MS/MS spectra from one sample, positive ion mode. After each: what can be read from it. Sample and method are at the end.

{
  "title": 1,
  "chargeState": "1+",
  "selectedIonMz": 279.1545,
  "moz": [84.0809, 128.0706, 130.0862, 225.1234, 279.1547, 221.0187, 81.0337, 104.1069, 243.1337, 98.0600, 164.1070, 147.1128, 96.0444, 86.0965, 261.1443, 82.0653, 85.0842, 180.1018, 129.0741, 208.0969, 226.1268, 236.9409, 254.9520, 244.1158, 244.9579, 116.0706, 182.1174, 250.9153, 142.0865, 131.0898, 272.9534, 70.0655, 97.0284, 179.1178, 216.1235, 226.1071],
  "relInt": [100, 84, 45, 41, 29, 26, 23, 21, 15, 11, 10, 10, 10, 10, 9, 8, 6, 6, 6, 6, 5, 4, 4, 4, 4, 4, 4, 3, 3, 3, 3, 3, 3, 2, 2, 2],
  "assignment": ["C5H10N+", "C6H10NO2+", "C6H12NO2+", "C11H17N2O3+ loss of 3 H2O", "C11H23N2O6+ (precursor)", "", "C5H5O+", "C5H14NO+", "C11H19N2O4+ loss of 2 H2O", "C5H8NO+", "C10H14NO+", "C6H15N2O2+", "C5H6NO+", "C5H12N+", "C11H21N2O5+ loss of H2O", "C5H8N+", "", "C10H14NO2+ loss of CH9NO4", "", "C11H14NO3+ loss of H9NO3", "", "", "", "", "", "", "", "", "", "", "", "", "", "", "", ""]
}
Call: C11H23N2O6+; most likely C11H22N2O6 as [M+H]+. No structure assigned. Eluted at 0.2 min.
Possible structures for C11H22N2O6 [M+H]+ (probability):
- NC(CCCCNCC(=O)C(O)C(O)CO)C(=O)O, p=0.40
- NC(CCCCNCC1(O)OCC(O)C1O)C(=O)O, p=0.23
- not listed, p=0.37

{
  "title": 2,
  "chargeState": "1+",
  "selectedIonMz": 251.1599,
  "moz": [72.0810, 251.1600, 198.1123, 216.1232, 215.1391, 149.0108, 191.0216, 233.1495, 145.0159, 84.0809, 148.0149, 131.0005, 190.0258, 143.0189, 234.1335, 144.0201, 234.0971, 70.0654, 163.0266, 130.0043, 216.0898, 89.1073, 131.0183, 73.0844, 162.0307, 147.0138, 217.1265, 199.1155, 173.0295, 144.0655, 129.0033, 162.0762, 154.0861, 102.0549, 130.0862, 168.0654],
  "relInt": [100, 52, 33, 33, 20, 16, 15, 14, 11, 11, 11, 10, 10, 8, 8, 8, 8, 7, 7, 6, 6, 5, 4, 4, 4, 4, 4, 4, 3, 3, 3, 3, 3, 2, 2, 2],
  "assignment": ["C4H10N+", "C10H23N2O5+ (precursor)", "C10H16NO3+ loss of 2 H2O + NH3", "C10H18NO4+ loss of H2O + NH3", "C10H19N2O3+ loss of 2 H2O", "", "", "C10H21N2O4+ loss of H2O", "", "C5H10N+", "", "", "", "", "C10H20NO5+ loss of NH3", "", "", "C4H8N+", "", "", "", "C4H13N2+", "", "", "", "", "", "", "", "", "", "", "", "", "", ""]
}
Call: C10H23N2O5+; most likely C10H22N2O5 as [M+H]+. No structure assigned. Likely class: Organooxygen compounds. Eluted at 0.2 min.
Possible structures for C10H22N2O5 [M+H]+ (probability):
- NCCCCNCC(=O)C(O)C(O)C(O)CO (in silico), p=0.05
- NCCCCNC1C(O)OC(CO)C(O)C1O (in silico), p=0.04
- NCCCCNCC1(O)OC(CO)C(O)C1O (in silico), p=0.04
- NCCCCNC(C=O)C(O)C(O)C(O)CO (in silico), p=0.03
- not listed, p=0.84

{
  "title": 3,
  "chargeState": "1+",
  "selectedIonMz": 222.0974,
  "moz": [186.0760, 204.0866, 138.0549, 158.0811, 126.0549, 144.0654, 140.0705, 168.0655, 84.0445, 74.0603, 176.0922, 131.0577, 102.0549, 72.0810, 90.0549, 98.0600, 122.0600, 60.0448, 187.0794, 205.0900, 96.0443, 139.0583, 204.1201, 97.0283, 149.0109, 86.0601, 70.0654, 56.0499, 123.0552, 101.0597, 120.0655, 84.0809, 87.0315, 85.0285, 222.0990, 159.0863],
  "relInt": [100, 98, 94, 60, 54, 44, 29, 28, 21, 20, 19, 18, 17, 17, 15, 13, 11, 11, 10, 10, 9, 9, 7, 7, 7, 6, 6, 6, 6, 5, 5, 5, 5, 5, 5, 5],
  "assignment": ["C8H12NO4+ loss of 2 H2O", "C8H14NO5+ loss of H2O", "C7H8NO2+ loss of CH8O4", "C7H12NO3+ loss of CH2O2 + H2O", "C6H8NO2+ loss of C2H8O4", "C6H10NO3+ loss of C2H6O3", "C7H10NO2+ loss of CH6O4", "C8H10NO3+ loss of 3 H2O", "C4H6NO+", "C3H8NO+", "C7H14NO4+ loss of CH2O2", "", "C4H8NO2+", "C4H10N+", "C3H8NO2+", "C5H8NO+", "C7H8NO+", "C2H6NO+", "", "", "C5H6NO+", "", "", "C5H5O2+", "", "C4H8NO+", "C4H8N+", "C3H6N+", "", "C5H9O2+", "C4H10NO3+", "C5H10N+", "", "C4H5O2+", "C8H16NO6+ (precursor)", ""]
}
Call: C8H16NO6+; most likely C8H15NO6 as [M+H]+. No structure assigned. Likely class: Organooxygen compounds. Eluted at 0.3 min.
Possible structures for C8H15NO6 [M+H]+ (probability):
- N-Acetyl-D-Mannosamine, CC(=O)NC(C=O)C(O)C(O)C(O)CO, p=0.11
- N-acetylglucosamine, CC(=O)NC1C(O)OC(CO)C(O)C1O, p=0.10
- CN(C=O)C1C(O)OC(CO)C(O)C1O, p=0.04
- not listed, p=0.75

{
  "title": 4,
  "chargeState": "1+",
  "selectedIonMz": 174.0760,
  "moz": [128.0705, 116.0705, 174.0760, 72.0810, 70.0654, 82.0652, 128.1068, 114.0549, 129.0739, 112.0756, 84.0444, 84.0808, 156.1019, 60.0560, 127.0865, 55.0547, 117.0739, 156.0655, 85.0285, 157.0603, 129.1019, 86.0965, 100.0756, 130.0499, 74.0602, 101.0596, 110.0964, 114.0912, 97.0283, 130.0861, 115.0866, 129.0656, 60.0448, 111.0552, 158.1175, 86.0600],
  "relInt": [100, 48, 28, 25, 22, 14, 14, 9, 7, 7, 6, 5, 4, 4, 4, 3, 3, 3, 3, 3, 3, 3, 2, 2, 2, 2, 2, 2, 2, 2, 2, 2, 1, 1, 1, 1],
  "assignment": ["C6H10NO2+ loss of CH2O2", "C5H10NO2+ loss of C2H2O2", "C7H12NO4+ (precursor)", "C4H10N+", "C4H8N+", "C5H8N+ loss of C2H4O4", "", "C5H8NO2+ loss of C2H4O2", "", "C6H10NO+ loss of CH2O3", "C4H6NO+ loss of C3H6O3", "C5H10N+ loss of C2H2O4", "", "", "", "", "", "", "", "", "", "", "", "", "", "", "", "", "", "", "", "", "", "", "", ""]
}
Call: C7H12NO4+; most likely C7H11NO4 as [M+H]+. No structure assigned. Eluted at 0.3 min.
Possible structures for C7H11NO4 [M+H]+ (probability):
- 2,6-Piperidinedicarboxylic acid, O=C(O)C1CCCC(C(=O)O)N1, p=0.14
- not listed, p=0.86

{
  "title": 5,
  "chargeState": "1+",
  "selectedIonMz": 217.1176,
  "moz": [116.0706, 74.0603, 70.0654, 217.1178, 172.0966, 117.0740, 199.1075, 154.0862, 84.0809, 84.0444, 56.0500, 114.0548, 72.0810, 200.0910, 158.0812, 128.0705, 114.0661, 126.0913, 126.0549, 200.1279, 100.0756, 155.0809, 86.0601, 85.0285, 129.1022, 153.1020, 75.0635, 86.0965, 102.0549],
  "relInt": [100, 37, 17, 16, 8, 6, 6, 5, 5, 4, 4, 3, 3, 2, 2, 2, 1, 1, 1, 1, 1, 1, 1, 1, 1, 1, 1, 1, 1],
  "assignment": ["C5H10NO2+ (*N1CCCC1C(=O)O)", "C3H8NO+", "C4H8N+ pyrrolinium (proline/pyrrolidine immonium)", "C9H17N2O4+ (precursor)", "C8H14NO3+ loss of CH3NO", "", "C9H15N2O3+ loss of H2O", "C8H12NO2+ loss of CH5NO2", "C5H10N+", "C4H6NO+", "C3H6N+", "C5H8NO2+ (*N1CCCC1C(=O)O)", "C4H10N+", "", "C7H12NO3+ loss of C2H5NO", "C6H10NO2+ loss of C3H7NO2", "", "C7H12NO+ loss of C2H5NO3", "C6H8NO2+ loss of C3H9NO2", "", "C5H10NO+", "C7H11N2O2+ loss of C2H6O2", "", "", "C6H13N2O+ loss of C3H4O3", "C8H13N2O+ loss of CH2O2 + H2O", "", "C5H12N+", "C4H8NO2+ (*C(=O)C(N)C(C)O)"]
}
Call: Putatively H-thr-pro-oh (C9H16N2O4, [M+H]+): CC(O)C(N)C(=O)N1CCCC1C(=O)O. Eluted at 0.3 min.

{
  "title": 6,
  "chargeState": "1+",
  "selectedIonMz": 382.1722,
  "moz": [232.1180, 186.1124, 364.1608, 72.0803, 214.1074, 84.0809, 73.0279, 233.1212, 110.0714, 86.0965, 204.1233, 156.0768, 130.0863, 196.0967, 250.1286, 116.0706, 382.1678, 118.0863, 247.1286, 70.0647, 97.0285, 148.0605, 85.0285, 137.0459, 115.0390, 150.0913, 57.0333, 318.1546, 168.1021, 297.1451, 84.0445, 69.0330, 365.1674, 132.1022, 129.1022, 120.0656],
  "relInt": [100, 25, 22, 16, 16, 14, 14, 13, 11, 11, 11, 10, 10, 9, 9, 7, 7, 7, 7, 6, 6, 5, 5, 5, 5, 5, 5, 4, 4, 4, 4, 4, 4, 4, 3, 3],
  "assignment": ["C10H18NO5+", "C9H16NO3+", "C15H26NO9+ loss of H2O", "C4H10N+", "C10H16NO4+", "C5H10N+", "C3H5O2+", "", "", "C5H12N+", "C9H18NO4+", "", "C6H12NO2+", "C10H14NO3+", "C10H20NO6+", "C5H10NO2+", "C15H28NO10+ (precursor)", "C5H12NO2+", "", "C4H8N+", "C5H5O2+", "C5H10NO4+", "C4H5O2+", "", "C5H7O3+", "C9H12NO+", "C3H5O+", "C14H24NO7+ loss of CH2O2 + H2O", "C9H14NO2+", "", "C4H6NO+", "", "", "", "", ""]
}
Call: C15H28NO10+; most likely C15H27NO10 as [M+H]+. No structure assigned. Likely class: Carboxylic acids and derivatives. Eluted at 0.4 min.

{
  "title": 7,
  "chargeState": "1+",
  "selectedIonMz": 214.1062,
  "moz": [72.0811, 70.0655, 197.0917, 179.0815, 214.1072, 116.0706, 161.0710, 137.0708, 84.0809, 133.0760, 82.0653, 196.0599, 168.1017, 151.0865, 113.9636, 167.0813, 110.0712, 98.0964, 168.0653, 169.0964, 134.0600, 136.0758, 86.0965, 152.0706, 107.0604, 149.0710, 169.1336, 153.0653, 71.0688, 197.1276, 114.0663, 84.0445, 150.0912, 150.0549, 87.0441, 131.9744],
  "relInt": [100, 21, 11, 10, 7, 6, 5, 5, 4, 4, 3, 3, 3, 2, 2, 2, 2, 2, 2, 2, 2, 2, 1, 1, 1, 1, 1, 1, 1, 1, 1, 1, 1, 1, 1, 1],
  "assignment": ["C4H10N+", "C4H8N+", "", "", "C10H16NO4+ (precursor)", "C5H10NO2+ loss of C5H6O2", "", "", "C5H10N+", "", "", "", "", "", "", "", "", "", "", "", "", "", "", "", "", "", "", "", "", "", "", "", "", "", "", ""]
}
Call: C10H16NO4+; most likely C10H15NO4 as [M+H]+. No structure assigned. Likely class: Carboxylic acids and derivatives. Eluted at 0.4 min.
Possible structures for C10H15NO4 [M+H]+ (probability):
- CC(=O)C=CC(=O)NC(C(=O)O)C(C)C (in silico), p=0.15
- not listed, p=0.85

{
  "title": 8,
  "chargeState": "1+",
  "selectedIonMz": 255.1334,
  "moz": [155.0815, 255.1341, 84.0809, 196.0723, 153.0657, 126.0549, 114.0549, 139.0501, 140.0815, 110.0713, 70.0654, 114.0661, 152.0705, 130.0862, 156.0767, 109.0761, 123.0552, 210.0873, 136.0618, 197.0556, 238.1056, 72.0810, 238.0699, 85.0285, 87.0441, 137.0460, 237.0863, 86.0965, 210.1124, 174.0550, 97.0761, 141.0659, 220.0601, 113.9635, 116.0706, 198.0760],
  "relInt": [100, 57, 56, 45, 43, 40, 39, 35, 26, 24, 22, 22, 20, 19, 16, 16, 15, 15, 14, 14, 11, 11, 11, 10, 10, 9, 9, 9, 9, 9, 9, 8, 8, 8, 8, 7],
  "assignment": ["C7H11N2O2+", "C12H19N2O4+ (precursor)", "C5H10N+", "C10H12O4+•", "C7H9N2O2+", "C6H8NO2+", "C5H8NO2+", "C6H7N2O2+", "", "", "C4H8N+", "", "C8H10NO2+", "C6H12NO2+", "", "C6H9N2+", "C6H7N2O+", "", "", "C8H9N2O4+ loss of C4H10", "", "C4H10N+", "", "C4H5O2+", "C4H7O2+", "", "", "C5H12N+", "C11H16NO3+ loss of CH3NO", "C10H8NO2+ loss of C2H11NO2", "C5H9N2+", "C6H9N2O2+", "", "", "C5H10NO2+", ""]
}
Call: C12H19N2O4+; most likely C12H18N2O4 as [M+H]+. No structure assigned. Likely class: Carboxylic acids and derivatives. Eluted at 0.4 min.
Possible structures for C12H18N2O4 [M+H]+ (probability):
- Pyridosine, Cc1cc(=O)c(O)cn1CCCCC(N)C(=O)O, p=0.23
- Furosine, NC(CCCCNCC(=O)c1ccco1)C(=O)O, p=0.06
- not listed, p=0.71

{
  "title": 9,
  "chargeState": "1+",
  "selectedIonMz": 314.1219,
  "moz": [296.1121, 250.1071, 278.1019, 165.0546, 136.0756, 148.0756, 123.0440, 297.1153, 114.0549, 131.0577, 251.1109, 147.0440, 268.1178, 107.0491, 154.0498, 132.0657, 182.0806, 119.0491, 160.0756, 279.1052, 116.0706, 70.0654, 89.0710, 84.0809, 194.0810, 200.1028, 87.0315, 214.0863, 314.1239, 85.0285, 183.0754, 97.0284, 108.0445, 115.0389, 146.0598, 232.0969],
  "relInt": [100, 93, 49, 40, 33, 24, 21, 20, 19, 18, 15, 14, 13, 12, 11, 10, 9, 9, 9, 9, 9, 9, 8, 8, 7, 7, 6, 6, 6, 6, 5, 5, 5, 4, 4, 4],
  "assignment": ["C14H18NO6+ loss of H2O", "C13H16NO4+ loss of CH2O2 + H2O", "C14H16NO5+ loss of 2 H2O", "C9H9O3+", "C8H10NO+", "C9H10NO+", "C7H7O2+", "", "C5H8NO2+", "", "", "C9H7O2+", "C13H18NO5+ loss of CH2O2", "C7H7O+", "C7H8NO3+", "C5H10NO3+", "C9H12NO3+", "C8H7O+", "C10H10NO+", "", "C5H10NO2+", "C4H8N+", "", "C5H10N+", "C10H12NO3+", "", "", "C13H12NO2+", "C14H20NO7+ (precursor)", "C4H5O2+", "", "C5H5O2+", "C6H6NO+", "C5H7O3+", "C9H8NO+", "C13H14NO3+ loss of CH6O4"]
}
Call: C14H20NO7+; most likely C14H19NO7 as [M+H]+. No structure assigned. Likely class: Carboxylic acids and derivatives. Eluted at 0.4 min.
Possible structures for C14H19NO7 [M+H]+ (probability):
- O=C(O)C(Cc1ccc(O)cc1)NCC1(O)OCC(O)C1O (in silico), p=0.13
- O=C(O)C(Cc1ccc(O)cc1)NCC(=O)C(O)C(O)CO (in silico), p=0.06
- not listed, p=0.81

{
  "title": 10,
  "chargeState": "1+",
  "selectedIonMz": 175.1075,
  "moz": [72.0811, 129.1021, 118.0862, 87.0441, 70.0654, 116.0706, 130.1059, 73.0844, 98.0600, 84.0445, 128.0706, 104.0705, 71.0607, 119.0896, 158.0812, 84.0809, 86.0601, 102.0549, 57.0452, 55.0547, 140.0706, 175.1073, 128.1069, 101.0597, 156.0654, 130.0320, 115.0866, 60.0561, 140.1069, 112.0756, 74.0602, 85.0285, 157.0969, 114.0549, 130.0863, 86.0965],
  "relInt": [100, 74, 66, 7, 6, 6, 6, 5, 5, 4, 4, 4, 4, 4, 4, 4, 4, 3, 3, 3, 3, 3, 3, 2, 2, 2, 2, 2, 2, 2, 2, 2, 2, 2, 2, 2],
  "assignment": ["C4H10N+ valine immonium", "C6H13N2O+ loss of CH2O2", "C5H12NO2+ (*NC(C(=O)O)C(C)C)", "C4H7O2+ loss of C3H8N2O", "C4H8N+", "C5H10NO2+ (*NC(C(=O)O)C(C)C)", "", "", "C5H8NO+ loss of C2H7NO2", "C4H6NO+ loss of C3H9NO2", "C6H10NO2+ loss of CH5NO", "C4H10NO2+ loss of C3H5NO", "", "", "", "C5H10N+ loss of C2H5NO3", "", "", "", "C4H7+", "", "C7H15N2O3+ (precursor)", "", "", "", "", "C5H11N2O+ loss of C2H4O2", "", "", "", "", "", "C7H13N2O2+ loss of H2O", "C5H8NO2+ loss of C2H7NO", "C6H12NO2+ loss of CH3NO", "C5H12N+ loss of C2H3NO3"]
}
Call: [M+H]+, C7H14N2O3, O=C(O)C(NC(=O)CN)C(C)C, Gly-Val [level 2]. Eluted at 0.4 min.

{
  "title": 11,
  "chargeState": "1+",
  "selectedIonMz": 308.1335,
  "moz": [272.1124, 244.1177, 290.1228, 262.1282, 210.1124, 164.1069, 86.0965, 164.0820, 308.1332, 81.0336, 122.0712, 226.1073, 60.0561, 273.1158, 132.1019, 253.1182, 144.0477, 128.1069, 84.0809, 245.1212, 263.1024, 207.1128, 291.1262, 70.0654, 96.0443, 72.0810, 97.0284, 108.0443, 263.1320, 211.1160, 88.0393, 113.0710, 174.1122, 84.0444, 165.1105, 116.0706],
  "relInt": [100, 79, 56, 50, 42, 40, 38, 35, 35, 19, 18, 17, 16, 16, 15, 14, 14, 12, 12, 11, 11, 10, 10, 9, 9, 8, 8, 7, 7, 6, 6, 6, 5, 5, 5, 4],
  "assignment": ["C12H18NO6+ loss of 2 H2O", "C11H18NO5+ loss of CH2O2 + H2O", "C12H20NO7+ loss of H2O", "C11H20NO6+ loss of CH2O2", "C11H16NO3+ loss of CH6O5", "C10H14NO+", "C5H12N+", "", "C12H22NO8+ (precursor)", "C5H5O+", "", "C11H16NO4+ loss of CH6O4", "", "", "C6H14NO2+", "", "", "C7H14NO+", "C5H10N+", "", "", "", "", "C4H8N+", "C5H6NO+", "C4H10N+", "C5H5O2+", "C6H6NO+", "", "", "C3H6NO2+", "", "C8H16NO3+", "C4H6NO+", "", "C5H10NO2+"]
}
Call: C12H22NO8+; most likely C12H21NO8 as [M+H]+. No structure assigned. Likely class: Carboxylic acids and derivatives. Eluted at 0.4 min.
Possible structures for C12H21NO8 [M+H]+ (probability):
- CC(C)CC(NC(=O)C1OC(O)C(O)C(O)C1O)C(=O)O (in silico), p=0.14
- CCC(C)C(NC(=O)C1OC(O)C(O)C(O)C1O)C(=O)O (in silico), p=0.03
- not listed, p=0.83

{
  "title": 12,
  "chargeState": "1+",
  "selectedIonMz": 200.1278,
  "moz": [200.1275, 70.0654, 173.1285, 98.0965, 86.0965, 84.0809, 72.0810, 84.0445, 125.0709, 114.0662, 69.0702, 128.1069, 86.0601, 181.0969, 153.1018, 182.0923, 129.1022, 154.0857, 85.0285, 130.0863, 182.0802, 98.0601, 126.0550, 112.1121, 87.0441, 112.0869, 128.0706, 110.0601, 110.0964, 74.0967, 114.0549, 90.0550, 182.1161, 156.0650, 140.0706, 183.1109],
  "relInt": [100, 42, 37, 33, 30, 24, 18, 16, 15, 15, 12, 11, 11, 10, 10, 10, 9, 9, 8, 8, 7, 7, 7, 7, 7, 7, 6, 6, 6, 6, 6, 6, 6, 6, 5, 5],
  "assignment": ["C10H18NO3+ (precursor)", "C4H8N+", "", "C6H12N+", "C5H12N+", "C5H10N+", "C4H10N+", "C4H6NO+", "", "", "C5H9+", "C7H14NO+ loss of C3H4O2", "C4H8NO+", "", "", "", "", "C8H12NO2+ loss of C2H6O", "C4H5O2+", "C6H12NO2+ loss of C4H6O", "", "C5H8NO+", "C6H8NO2+ loss of C4H10O", "C7H14N+ loss of C3H4O3", "C4H7O2+", "", "C6H10NO2+ loss of C4H8O", "C6H8NO+ loss of C4H10O2", "C7H12N+ loss of C3H6O3", "C4H12N+", "C5H8NO2+ loss of C5H10O", "C3H8NO2+", "", "C7H10NO3+ loss of C3H8", "C7H10NO2+ loss of C3H8O", ""]
}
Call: Ion formula C10H18NO3+; adduct and structure open. Eluted at 0.4 min.

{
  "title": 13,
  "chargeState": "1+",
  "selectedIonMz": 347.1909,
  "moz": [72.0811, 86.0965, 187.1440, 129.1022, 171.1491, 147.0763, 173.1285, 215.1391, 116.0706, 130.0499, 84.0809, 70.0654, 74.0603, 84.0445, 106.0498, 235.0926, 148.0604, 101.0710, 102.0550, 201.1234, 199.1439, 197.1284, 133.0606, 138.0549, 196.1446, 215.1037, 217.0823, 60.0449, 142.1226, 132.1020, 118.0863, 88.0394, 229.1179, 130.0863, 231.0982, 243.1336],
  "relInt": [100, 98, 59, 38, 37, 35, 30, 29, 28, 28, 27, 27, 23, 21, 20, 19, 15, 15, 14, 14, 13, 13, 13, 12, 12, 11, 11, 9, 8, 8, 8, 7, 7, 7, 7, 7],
  "assignment": ["C4H10N+", "C5H12N+", "C9H19N2O2+", "C6H13N2O+", "C9H19N2O+", "C5H11N2O3+", "C8H17N2O2+", "C10H19N2O3+", "C5H10NO2+", "C5H8NO3+", "C5H10N+", "C4H8N+", "C3H8NO+", "C4H6NO+", "C3H8NO3+", "C8H15N2O6+", "C5H10NO4+", "C4H9N2O+", "C4H8NO2+", "C9H17N2O3+", "C10H19N2O2+", "C10H17N2O2+", "C4H9N2O3+", "C7H8NO2+", "C10H18N3O+", "C9H15N2O4+", "C8H13N2O5+", "C2H6NO+", "C8H16NO+", "C6H14NO2+", "C5H12NO2+", "C3H6NO2+", "C10H17N2O4+", "C6H12NO2+", "C9H15N2O5+", "C11H19N2O4+"]
}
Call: C14H27N4O6+; most likely C14H26N4O6 as [M+H]+. No structure assigned. Eluted at 0.4 min.

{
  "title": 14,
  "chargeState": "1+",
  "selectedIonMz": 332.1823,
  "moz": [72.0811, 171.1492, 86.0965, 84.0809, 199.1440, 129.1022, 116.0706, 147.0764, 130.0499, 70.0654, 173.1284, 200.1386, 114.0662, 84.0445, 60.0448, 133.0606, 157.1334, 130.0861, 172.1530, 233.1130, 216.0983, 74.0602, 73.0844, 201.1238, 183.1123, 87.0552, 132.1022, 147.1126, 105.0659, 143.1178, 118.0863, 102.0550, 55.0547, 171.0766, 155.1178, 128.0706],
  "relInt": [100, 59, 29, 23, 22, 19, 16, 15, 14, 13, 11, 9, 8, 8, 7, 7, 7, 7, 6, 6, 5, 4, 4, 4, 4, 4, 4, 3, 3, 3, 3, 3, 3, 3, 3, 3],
  "assignment": ["C4H10N+", "C9H19N2O+", "C5H12N+", "C5H10N+", "C10H19N2O2+", "C6H13N2O+", "C5H10NO2+", "C5H11N2O3+", "C5H8NO3+", "C4H8N+", "C8H17N2O2+", "C9H18N3O2+", "C4H8N3O+", "C4H6NO+", "C2H6NO+", "C4H9N2O3+", "C8H17N2O+", "C6H12NO2+", "", "C9H17N2O5+ loss of C5H9NO", "C8H14N3O4+", "C3H8NO+", "", "C9H17N2O3+", "", "", "", "", "", "", "", "", "", "", "", ""]
}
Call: C14H26N3O6+; most likely C14H25N3O6 as [M+H]+. No structure assigned. Eluted at 0.4 min.
Possible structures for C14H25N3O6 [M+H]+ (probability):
- Val-Val-Asp, CC(C)C(N)C(=O)NC(C(=O)NC(CC(=O)O)C(=O)O)C(C)C, p=0.16
- not listed, p=0.84

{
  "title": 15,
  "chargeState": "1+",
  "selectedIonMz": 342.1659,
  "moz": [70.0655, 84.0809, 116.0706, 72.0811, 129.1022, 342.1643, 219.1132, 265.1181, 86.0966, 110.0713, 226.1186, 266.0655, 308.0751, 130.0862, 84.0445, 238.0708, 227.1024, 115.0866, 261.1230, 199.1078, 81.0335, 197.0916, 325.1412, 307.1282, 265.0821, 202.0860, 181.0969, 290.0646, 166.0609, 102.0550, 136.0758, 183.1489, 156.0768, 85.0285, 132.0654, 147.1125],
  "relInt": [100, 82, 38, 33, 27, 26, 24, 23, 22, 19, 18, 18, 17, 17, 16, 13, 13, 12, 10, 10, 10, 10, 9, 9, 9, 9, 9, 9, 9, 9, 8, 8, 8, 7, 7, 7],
  "assignment": ["C4H8N+", "C5H10N+", "C5H10NO2+", "C4H10N+", "C6H13N2O+", "C15H24N3O6+ (precursor)", "C12H15N2O2+", "C13H17N2O4+ loss of C2H7NO2", "C5H12N+", "C5H8N3+", "C10H16N3O3+", "", "", "C6H12NO2+", "C4H6NO+", "C11H12NO5+", "C10H15N2O4+", "C5H11N2O+", "C14H17N2O3+ loss of CH7NO3", "C9H15N2O3+", "C5H5O+", "C9H13N2O3+", "C15H21N2O6+ loss of NH3", "C15H19N2O5+ loss of H2O + NH3", "C12H13N2O5+ loss of C3H11NO", "C12H12NO2+", "C9H13N2O2+", "", "C7H8N3O2+", "C4H8NO2+", "C8H10NO+", "C10H19N2O+", "C6H10N3O2+", "C4H5O2+", "C5H10NO3+", "C6H15N2O2+"]
}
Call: C15H24N3O6+; most likely C15H23N3O6 as [M+H]+. No structure assigned. Eluted at 0.5 min.
Possible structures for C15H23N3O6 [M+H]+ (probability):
- Glu-Pro-Pro, NC(CCC(=O)O)C(=O)N1CCCC1C(=O)N1CCCC1C(=O)O, p=0.10
- not listed, p=0.90

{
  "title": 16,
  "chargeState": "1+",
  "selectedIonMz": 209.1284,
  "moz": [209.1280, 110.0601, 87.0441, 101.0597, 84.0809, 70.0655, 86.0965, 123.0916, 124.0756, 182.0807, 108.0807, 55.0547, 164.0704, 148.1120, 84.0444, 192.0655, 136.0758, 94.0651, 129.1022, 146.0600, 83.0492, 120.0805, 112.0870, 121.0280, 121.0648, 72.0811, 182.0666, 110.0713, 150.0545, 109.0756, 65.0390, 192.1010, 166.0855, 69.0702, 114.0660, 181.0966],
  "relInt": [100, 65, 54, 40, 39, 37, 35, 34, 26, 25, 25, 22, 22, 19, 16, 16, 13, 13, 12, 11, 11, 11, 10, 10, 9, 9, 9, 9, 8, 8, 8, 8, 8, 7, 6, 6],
  "assignment": ["C11H17N2O2+ (precursor)", "C6H8NO+ loss of C5H9NO", "C4H7O2+", "C5H9O2+", "C5H10N+", "C4H8N+", "C5H12N+", "C7H11N2+ loss of C4H6O2", "C7H10NO+ loss of C4H7NO", "", "C7H10N+", "C4H7+", "C9H10NO2+ loss of C2H7N", "C10H14N+ loss of CH3NO2", "C4H6NO+", "", "C8H10NO+ loss of C3H7NO", "C6H8N+", "C6H13N2O+ loss of C5H4O", "C9H8NO+ loss of C2H9NO", "C5H7O+", "C8H10N+ loss of C3H7NO2", "", "C7H5O2+ loss of C4H12N2", "C8H9O+ loss of C3H8N2O", "C4H10N+", "", "", "C8H8NO2+ loss of C3H9N", "C6H9N2+", "C5H5+", "C11H14NO2+ loss of NH3", "C9H12NO2+ loss of C2H5N", "C5H9+", "", "C9H13N2O2+ loss of C2H4"]
}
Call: Ion formula probably C11H17N2O2+. Eluted at 0.5 min.

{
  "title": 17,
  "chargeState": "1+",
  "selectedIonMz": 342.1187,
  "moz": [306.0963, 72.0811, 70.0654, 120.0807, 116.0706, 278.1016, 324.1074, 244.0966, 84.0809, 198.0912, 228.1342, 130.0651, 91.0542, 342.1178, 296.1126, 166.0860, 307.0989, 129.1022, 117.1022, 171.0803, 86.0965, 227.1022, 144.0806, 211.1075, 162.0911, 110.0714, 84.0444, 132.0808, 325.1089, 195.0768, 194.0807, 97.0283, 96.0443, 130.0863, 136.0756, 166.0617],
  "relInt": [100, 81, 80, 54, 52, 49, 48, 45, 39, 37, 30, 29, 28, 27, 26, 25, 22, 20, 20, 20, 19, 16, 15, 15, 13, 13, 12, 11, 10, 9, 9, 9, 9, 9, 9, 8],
  "assignment": ["C15H16NO6+ loss of 2 H2O", "C4H10N+", "C4H8N+", "C8H10N+", "C5H10NO2+", "C14H16NO5+ loss of CH2O2 + H2O", "C15H18NO7+ loss of H2O", "C14H14NO3+ loss of CH6O5", "C5H10N+", "C13H12NO+", "", "C9H8N+", "C7H7+", "C15H20NO8+ (precursor)", "C14H18NO6+ loss of CH2O2", "C9H12NO2+", "", "", "", "C12H11O+", "C5H12N+", "", "C10H10N+", "", "C10H12NO+", "", "C4H6NO+", "C9H10N+", "", "", "C10H12NO3+", "C5H5O2+", "C5H6NO+", "C6H12NO2+", "C8H10NO+", ""]
}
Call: C15H20NO8+; most likely C15H19NO8 as [M+H]+. No structure assigned. Eluted at 0.5 min.
Possible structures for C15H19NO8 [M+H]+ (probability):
- O=C(O)C(Cc1ccccc1)NC(=O)C1OC(O)C(O)C(O)C1O (in silico), p=0.15
- O=CC(O)C(O)C(O)C(O)C(=O)NC(Cc1ccccc1)C(=O)O (in silico), p=0.03
- not listed, p=0.82

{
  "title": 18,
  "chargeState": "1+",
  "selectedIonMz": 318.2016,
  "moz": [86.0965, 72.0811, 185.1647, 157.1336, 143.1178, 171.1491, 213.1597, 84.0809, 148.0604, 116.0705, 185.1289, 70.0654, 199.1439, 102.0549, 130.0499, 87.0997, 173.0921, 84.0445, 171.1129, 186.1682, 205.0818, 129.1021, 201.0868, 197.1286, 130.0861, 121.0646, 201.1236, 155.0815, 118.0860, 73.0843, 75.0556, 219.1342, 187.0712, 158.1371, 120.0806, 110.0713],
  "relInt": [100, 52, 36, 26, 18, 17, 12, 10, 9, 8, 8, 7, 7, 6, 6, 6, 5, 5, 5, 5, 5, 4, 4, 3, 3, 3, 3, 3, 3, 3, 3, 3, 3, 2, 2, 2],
  "assignment": ["C5H12N+", "C4H10N+", "C10H21N2O+", "C8H17N2O+", "C7H15N2O+", "C9H19N2O+", "C11H21N2O2+", "C5H10N+", "C5H10NO4+", "C5H10NO2+", "C9H17N2O2+", "C4H8N+", "C10H19N2O2+", "C4H8NO2+", "C5H8NO3+", "", "C7H13N2O3+", "C4H6NO+", "C8H15N2O2+", "", "C7H13N2O5+", "C6H13N2O+", "", "", "", "", "", "", "", "", "", "", "", "", "", ""]
}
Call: C14H28N3O5+; most likely C14H27N3O5 as [M+H]+. No structure assigned. Eluted at 0.5 min.

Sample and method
Species: Mus musculus
Acquired on: Q Exactive
Preparation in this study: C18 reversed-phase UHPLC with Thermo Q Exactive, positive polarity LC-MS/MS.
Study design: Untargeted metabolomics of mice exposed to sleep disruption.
Strain: C57BL/6N
Treatment: sleep disruption (group not specified)
Method: C18 reversed-phase UHPLC, positive mode, Q Exactive
Dataset: ONR MouseStudy
Accession: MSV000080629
